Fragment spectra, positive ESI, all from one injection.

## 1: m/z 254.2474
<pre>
254.248:100.0 "C16H32NO+ (precursor)"
224.237:15.1 "C15H30N+ (CH2O lost)"
83.086:14.6 "C6H11+"
69.070:13.5 "C5H9+"
57.070:12.8 "C4H9+"
81.070:12.4 "C6H9+"
95.086:9.6 "C7H11+"
71.086:8.7 "C5H11+"
212.240:8.5
97.102:8.4 "C7H13+"
236.240:8.3
55.055:8.1 "C4H7+"
109.103:6.9
67.055:6.6 "C5H7+"
60.045:6.4 "C2H6NO+"
56.050:6.3 "C3H6N+"
93.071:6.0 "C7H9+"
135.119:5.7
85.102:5.5 "C6H13+"
250.942:4.9
79.055:4.0 "C6H7+"
121.102:3.0
</pre>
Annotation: The ion is C16H32NO+. Confidence 1.00. tR 2.9 min.

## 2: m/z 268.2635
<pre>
268.263:100.0 "C17H34NO+ (precursor)"
83.086:18.5 "C6H11+"
69.070:18.0 "C5H9+"
254.105:14.0
250.254:12.9 "C17H32N+ (H2O lost)"
238.253:12.4 "C16H32N+ (CH2O lost)"
95.087:11.4 "C7H11+"
239.085:9.8
97.102:9.3 "C7H13+"
67.055:9.3 "C5H7+"
81.071:8.7 "C6H9+"
57.071:8.5 "C4H9+"
71.086:7.3 "C5H11+"
56.050:6.8 "C3H6N+"
60.045:6.5 "C2H6NO+"
239.260:4.8
109.102:4.0 "C8H13+"
85.102:4.0 "C6H13+"
107.087:3.8 "C8H11+"
55.055:3.8 "C4H7+"
93.071:3.4 "C7H9+"
111.118:3.0 "C8H15+"
</pre>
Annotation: The ion is C17H34NO+. Confidence 1.00. tR 3.1 min.

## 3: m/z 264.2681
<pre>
264.268:100.0 "C18H34N+ (precursor)"
82.065:16.8 "C5H8N+"
93.071:3.7 "C7H9+"
67.055:3.2 "C5H7+"
81.071:3.0 "C6H9+"
96.082:2.8 "C6H10N+"
104.107:2.4
79.055:1.6 "C6H7+"
95.086:1.6 "C7H11+"
57.071:1.3 "C4H9+"
69.071:1.3 "C5H9+"
107.087:1.2 "C8H11+"
83.086:1.2 "C6H11+"
84.960:1.1
184.076:1.0
70.066:1.0 "C4H8N+"
109.102:0.9 "C8H13+"
135.117:0.8 "C10H15+"
71.086:0.8 "C5H11+"
55.055:0.8 "C4H7+"
127.880:0.7
111.080:0.6
</pre>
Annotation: The ion is C18H34N+. Confidence 0.99. tR 3.2 min.

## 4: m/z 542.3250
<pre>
184.073:100.0 "C5H15NO4P+"
104.107:29.2 "C5H14NO+"
86.096:15.0 "C5H12N+"
185.077:6.0
125.000:6.0 "C2H6O4P+"
88.039:5.0 "C3H6NO2+"
359.258:4.1 "C23H35O3+"
60.081:3.6
106.050:2.7
542.324:2.4 "C28H49NO7P+ (precursor)"
93.070:2.1
</pre>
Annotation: [M+H]+ of LPC 20:5, C28H48NO7P (rule-based lipid annotation). tR 3.2 min.

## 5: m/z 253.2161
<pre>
141.091:100.0 "C8H13O2+"
197.154:33.2 "C12H21O2+ (C4H8 lost)"
253.216:29.4 "C16H29O2+ (precursor)"
83.086:19.1 "C6H11+"
193.126:19.0
135.119:17.8
69.070:17.7 "C5H9+"
57.071:16.4 "C4H9+"
127.077:15.4
113.061:14.8
142.097:12.4
95.086:11.9 "C7H11+"
169.125:10.6
71.086:10.3 "C5H11+"
81.070:5.3 "C6H9+"
107.086:4.9 "C8H11+"
67.055:4.7 "C5H7+"
97.102:4.7 "C7H13+"
153.129:4.3
55.055:4.2 "C4H7+"
56.050:4.0
87.045:4.0 "C4H7O2+"
</pre>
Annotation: The ion is C16H29O2+. Confidence 0.96. tR 3.2 min.

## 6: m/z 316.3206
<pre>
316.321:100.0 "C19H42NO2+ (precursor)"
106.086:29.3 "C4H12NO2+"
88.076:14.5 "C4H10NO+"
57.070:6.1 "C4H9+"
71.086:5.0 "C5H11+"
70.065:4.7 "C4H8N+"
85.101:3.4 "C6H13+"
121.103:1.0
93.071:1.0
151.114:1.0
240.104:1.0
107.091:1.0
299.205:0.9
131.087:0.8
81.071:0.8
95.086:0.8
298.314:0.8
69.071:0.8 "C5H9+"
91.055:0.8
89.080:0.8
67.055:0.7
</pre>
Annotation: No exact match. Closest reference: 2,2'-(Tetradecylimino)diethanol, CCCCCCCCCCCCCCN(CCO)CCO ([M+H]+ 302.3054), shifted by +14.0157 (+CH2). Ion C19H42NO2+, neutral C19H41NO2. The link is tentative. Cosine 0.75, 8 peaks. tR 3.3 min.

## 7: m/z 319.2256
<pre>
81.070:100.0 "C6H9+"
67.055:87.1 "C5H7+"
301.216:75.4 "C20H29O2+ (H2O lost)"
69.070:61.9 "C5H9+"
57.070:60.2 "C4H9+"
93.070:58.0 "C7H9+"
131.086:52.4 "C10H11+"
240.104:51.8
95.087:50.1 "C7H11+"
71.086:48.6 "C5H11+"
105.070:47.6 "C8H9+"
117.071:44.8
95.049:44.3 "C6H7O+"
91.054:42.3 "C7H7+"
119.087:42.0
133.103:39.6
79.055:34.4 "C6H7+"
123.118:33.1
107.087:32.2 "C8H11+"
135.082:30.8
145.103:30.7
121.103:30.2
</pre>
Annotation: Formula only (level 4): ion C20H31O3+; adduct uncertain. tR 3.6 min.

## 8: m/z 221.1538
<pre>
119.086:100.0 "C9H11+"
161.132:91.2 "C12H17+ (C2H4O2 lost)"
221.154:70.7 "C14H21O2+ (precursor)"
93.070:69.2 "C7H9+"
203.143:48.3 "C14H19O+ (H2O lost)"
105.070:47.9 "C8H9+"
121.103:46.6
79.054:45.1 "C6H7+"
133.101:44.1 "C10H13+ (C4H8O2 lost)"
107.086:42.2 "C8H11+"
91.054:40.9 "C7H7+"
81.070:37.2 "C6H9+"
95.086:36.4 "C7H11+"
159.119:34.9
185.136:30.1
175.149:29.6 "C13H19+ (CH2O2 lost)"
161.096:28.9 "C11H13O+ (C3H8O lost)"
147.117:25.6 "C11H15+ (C3H6O2 lost)"
147.081:25.4 "C10H11O+ (C4H10O lost)"
119.049:23.7 "C8H7O+"
69.070:23.2 "C5H9+"
131.086:22.8 "C10H11+ (C4H10O2 lost)"
</pre>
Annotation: The ion is C14H21O2+. Confidence 1.00. tR 3.7 min.

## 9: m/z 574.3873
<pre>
184.074:100.0 "C5H15NO4P+"
104.107:22.6 "C5H14NO+"
86.096:10.7 "C5H12N+"
391.321:7.1 "C25H43O3+"
185.077:5.7
125.000:4.5 "C2H6O4P+"
60.081:3.4
67.055:2.5
95.087:2.4
81.071:2.1
</pre>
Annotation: [M+H]+ of LPC 22:3, C30H56NO7P (rule-based lipid annotation). tR 4.1 min.

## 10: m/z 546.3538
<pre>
146.982:100.0 "C2H5NaO4P+"
104.107:71.9 "C5H14NO+"
487.280:46.9 "C23H45NaO7P+ (C3H9N lost)"
86.097:44.0 "C5H12N+"
341.305:29.6 "C21H41O3+"
546.354:20.8 "C26H54NNaO7P+ (precursor)"
184.074:15.3
488.284:12.9
57.070:11.2 "C4H9+"
71.086:10.6 "C5H11+"
342.309:8.4
85.101:6.7 "C6H13+"
95.086:6.5 "C7H11+"
81.070:4.9 "C6H9+"
105.110:4.2
109.101:4.2 "C8H13+"
97.101:3.9
83.086:3.3
57.034:2.9
69.070:2.7
67.055:2.6
71.073:2.6
</pre>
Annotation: The ion is C26H54NNaO7P+. Confidence 1.00. tR 4.2 min.

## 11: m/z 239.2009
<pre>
97.101:100.0 "C7H13+"
123.117:89.0 "C9H15+"
83.086:86.8 "C6H11+"
109.101:81.5 "C8H13+"
69.070:75.2 "C5H9+"
203.180:68.5 "C15H23+ (2 H2O lost)"
221.190:66.0 "C15H25O+ (H2O lost)"
179.182:63.4
95.086:55.8 "C7H11+"
147.117:43.4
81.070:39.7 "C6H9+"
57.070:39.3 "C4H9+"
111.117:37.5 "C8H15+"
161.135:27.8
55.055:26.0 "C4H7+"
222.197:23.6
121.103:21.6
139.114:20.3
239.204:12.6
204.186:12.4
111.082:12.0
133.103:11.7
</pre>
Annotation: The ion is C15H27O2+. Confidence 0.99. tR 4.2 min.

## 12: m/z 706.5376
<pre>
184.074:100.0 "C5H15NO4P+"
185.077:15.3
86.096:11.0 "C5H12N+"
186.078:6.0
125.000:4.2 "C2H6O4P+"
60.081:2.6
</pre>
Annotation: phosphatidylcholine; PC 30:0; C38H76NO8P; [M+H]+. tR 4.2 min.

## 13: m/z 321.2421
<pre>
163.112:100.0 "C11H15O+"
71.086:86.1 "C5H11+"
57.070:75.5 "C4H9+"
81.070:46.0 "C6H9+"
141.128:40.0 "C9H17O+"
219.174:32.1 "C15H23O+"
147.081:31.5 "C10H11O+"
145.101:27.0 "C11H13+"
121.065:21.8 "C8H9O+"
135.117:21.3 "C10H15+"
67.055:19.6 "C5H7+"
123.117:17.0 "C9H15+"
105.070:16.7 "C8H9+"
79.054:13.0 "C6H7+"
193.159:12.5 "C13H21O+"
164.115:12.1
119.086:11.6 "C9H11+"
93.070:11.3 "C7H9+"
165.093:9.9
95.086:9.8 "C7H11+"
91.054:9.7 "C7H7+"
117.070:9.4 "C9H9+"
</pre>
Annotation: Formula only (level 4): ion C20H33O3+; adduct uncertain. tR 4.4 min.

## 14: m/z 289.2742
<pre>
57.070:100.0 "C4H9+"
71.086:77.5 "C5H11+"
85.101:54.9 "C6H13+"
107.071:23.6 "C4H11O3+"
89.060:20.7
267.063:20.1
184.076:13.1
104.108:12.6
171.140:5.8
86.097:5.0
171.016:4.8
240.101:4.7
149.015:4.6
268.067:4.4
81.070:4.4 "C6H9+"
95.087:4.1 "C7H11+"
131.002:4.1
143.087:3.0
271.210:3.0
139.924:2.9
69.071:2.9
160.123:2.7
</pre>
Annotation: C17H37O3+; most likely C17H36O3 as [M+H]+. No structure assigned. Confidence 0.95. tR 4.5 min.
Structure candidates for C17H36O3 [M+H]+, most likely first: 2-(2-tridecoxyethoxy)ethanol, CCCCCCCCCCCCCOCCOCCO: 0.27 | none of these: 0.73

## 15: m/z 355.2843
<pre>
95.086:100.0 "C7H11+"
81.070:89.9 "C6H9+"
245.226:68.7 "C18H29+"
109.101:68.0 "C8H13+"
263.237:67.4 "C18H31O+ (C3H8O3 lost)"
355.282:56.9 "C21H39O4+ (precursor)"
184.073:48.0
337.273:47.1 "C21H37O3+ (H2O lost)"
67.055:47.0
123.117:42.8 "C9H15+"
121.103:40.2
83.086:37.4 "C6H11+"
69.070:32.9
97.101:29.3 "C7H13+"
161.133:28.2 "C12H17+"
175.151:25.7
264.273:25.7
107.086:25.0 "C8H11+"
135.117:23.2 "C10H15+"
133.101:23.0 "C10H13+"
147.117:22.6 "C11H15+"
119.087:22.3
</pre>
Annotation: C21H38O4, [M+H]+: MG 18:2 or an isomer (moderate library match). tR 4.7 min.

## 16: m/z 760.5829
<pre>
184.074:100.0 "C5H15NO4P+"
86.096:10.5 "C5H12N+"
185.077:10.2
125.000:4.2 "C2H6O4P+"
186.078:2.3
60.081:2.2
</pre>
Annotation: phosphatidylcholine; PC 34:1; C42H82NO8P; [M+H]+. tR 4.7 min.

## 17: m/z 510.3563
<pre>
369.337:100.0 "C23H45O3+"
184.074:71.6 "C5H15NO4P+"
104.107:67.5 "C5H14NO+"
62.060:34.9 "C2H8NO+"
370.341:31.7
142.027:19.9 "C2H9NO4P+"
57.070:18.8 "C4H9+"
86.097:17.2 "C5H12N+"
338.348:13.8
371.272:13.5
71.086:12.8 "C5H11+"
371.776:9.3
85.102:8.9 "C6H13+"
155.012:8.8
95.086:5.2 "C7H11+"
60.081:4.4 "C3H10N+"
109.102:4.3 "C8H13+"
198.970:4.2
81.070:4.1 "C6H9+"
362.769:3.9
57.034:3.4
264.273:3.3
</pre>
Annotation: The ion is C25H53NO7P+. Confidence 1.00. tR 4.8 min.

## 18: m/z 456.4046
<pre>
85.029:100.0 "C4H5O2+"
456.405:42.2 "C27H54NO4+ (precursor)"
60.081:13.7 "C3H10N+"
86.032:4.8
397.330:3.7
144.102:3.0
57.070:2.5
95.086:2.2
71.086:2.1
</pre>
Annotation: Lipid: CAR 20:0 (C27H53NO4, [M+H]+). tR 4.9 min.

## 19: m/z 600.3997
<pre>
104.107:100.0 "C5H14NO+"
541.327:25.4 "C27H51NaO7P+ (C3H9N lost)"
86.097:17.8 "C5H12N+"
146.982:17.6 "C2H5NaO4P+"
542.331:9.6
600.400:8.9 "C30H60NNaO7P+ (precursor)"
105.110:5.9
81.071:4.0 "C6H9+"
95.086:3.7
57.070:3.5
395.361:3.1
184.076:2.4
69.071:2.4
71.086:2.1
</pre>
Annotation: Lipid LPC 22:1 (C30H60NO7P, [M+Na]+); chains and positions are not fixed. Confidence 0.94. tR 5.0 min.

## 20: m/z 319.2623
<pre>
119.086:100.0 "C9H11+"
133.101:92.7 "C10H13+"
287.236:79.8 "C20H31O+ (CH4O lost)"
319.262:78.6 "C21H35O2+ (precursor)"
93.070:67.3 "C7H9+"
105.070:66.8 "C8H9+"
121.101:61.8 "C9H13+"
161.096:58.4 "C11H13O+"
147.117:57.3 "C11H15+"
245.226:51.9 "C18H29+ (C3H6O2 lost)"
81.070:48.9 "C6H9+"
131.086:47.9 "C10H11+"
91.055:42.8 "C7H7+"
175.112:41.7 "C12H15O+"
57.070:41.0 "C4H9+"
203.180:39.6 "C15H23+"
95.086:36.7 "C7H11+"
107.086:34.8 "C8H11+"
67.055:33.8 "C5H7+"
79.054:32.8 "C6H7+"
147.081:31.5 "C10H11O+"
171.117:31.3 "C13H15+"
</pre>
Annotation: The ion is C21H35O2+. Confidence 1.00. tR 5.1 min.

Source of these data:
Organism or sample type: Mus musculus
MS platform: Q-Exactive
Study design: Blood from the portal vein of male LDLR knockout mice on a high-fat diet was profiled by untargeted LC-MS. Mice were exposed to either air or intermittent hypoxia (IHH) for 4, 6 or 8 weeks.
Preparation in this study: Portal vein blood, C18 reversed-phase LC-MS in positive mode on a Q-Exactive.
Material: portal vein blood
Treatment: air (control)
Latitude and longitude as deposited: 32.84 N, 117.26 W
Method: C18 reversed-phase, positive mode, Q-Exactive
Medium: high-fat diet
Genotype: LDLR knockout
Time: 6 weeks
Title: Mouse Blood Metabolites
MassIVE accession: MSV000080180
